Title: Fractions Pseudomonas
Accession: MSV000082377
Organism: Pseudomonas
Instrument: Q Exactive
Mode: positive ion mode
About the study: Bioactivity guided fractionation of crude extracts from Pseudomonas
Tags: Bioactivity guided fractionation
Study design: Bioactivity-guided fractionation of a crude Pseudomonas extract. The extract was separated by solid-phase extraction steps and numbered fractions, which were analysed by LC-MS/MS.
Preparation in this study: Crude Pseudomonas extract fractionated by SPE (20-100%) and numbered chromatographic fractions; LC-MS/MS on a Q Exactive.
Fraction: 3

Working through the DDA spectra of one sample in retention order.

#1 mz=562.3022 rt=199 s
86.0966,4.44 C5H12N+
120.0808,21.00 C8H10N+
147.0915,6.77 C9H11N2+
159.0918,7.65 C10H11N2+
175.0866,22.18 C10H11N2O+
187.0868,6.07 C11H11N2O+
229.1547,100.00 C11H21N2O3+
306.1592,9.60 C19H20N3O+
334.1550,8.11 C20H20N3O2+
-> Likely formula C31H39N5O5 ([M+H]+, ion C31H40N5O5+). Confidence 1.00.

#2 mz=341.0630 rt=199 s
82.0653,9.83 C5H8N+
100.0215,11.57 C4H6NS+
128.0528,99.02 C6H10NS+
136.0392,7.70 C7H6NO2+
146.0270,56.64 C5H8NO2S+
172.0427,88.53 C7H10NO2S+
196.0426,10.08 C9H10NO2S+
206.0272,68.26 C10H8NO2S+
295.2373,7.73
341.0626,100.00 C14H17N2O4S2+ precursor
-> Likely formula C14H16N2O4S2 ([M+H]+, ion C14H17N2O4S2+). Confidence 0.98.

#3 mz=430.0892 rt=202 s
112.0215,10.00 C5H6NS+
137.0055,29.88 C7H5OS+
205.0430,75.34 C10H9N2OS+
208.0427,100.00 C10H10NO2S+
231.0587,12.10 C12H11N2OS+
275.0304,13.99 C13H11N2OS2+
336.0798,5.58 C18H14N3O2S+
394.0675,5.33 C20H16N3O2S2+
412.0781,25.61 C20H18N3O3S2+
430.0886,24.49 C20H20N3O4S2+ precursor
-> Likely formula C20H19N3O4S2 ([M+H]+, ion C20H20N3O4S2+). Confidence 0.90.

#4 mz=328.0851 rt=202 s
131.0161,8.98 C5H7O2S+
159.0111,9.45 C6H7O3S+
178.0320,100.00 C9H8NOS+
190.0322,14.16 C10H8NOS+
208.0430,11.16 C10H10NO2S+
218.0273,27.73 C11H8NO2S+
268.0636,14.50 C12H14NO4S+
278.0476,16.92 C13H12NO4S+
296.0581,60.50 C13H14NO5S+
328.0853,33.23 C14H18NO6S+ precursor
-> Likely formula C14H17NO6S ([M+H]+, ion C14H18NO6S+). Confidence 0.97.

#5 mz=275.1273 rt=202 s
129.0698,27.22 C10H9+
133.0283,44.82 C8H5O2+
169.0648,73.29 C12H9O+
175.0754,100.00 C11H11O2+
193.1011,29.47 C15H13+
211.1117,93.16 C15H15O+
212.1641,52.10
239.1067,79.88 C16H15O2+
257.1171,44.65 C16H17O3+
275.1263,31.13 C16H19O4+ precursor
-> Composition C16H19O4+; not identified further. Confidence 1.00.
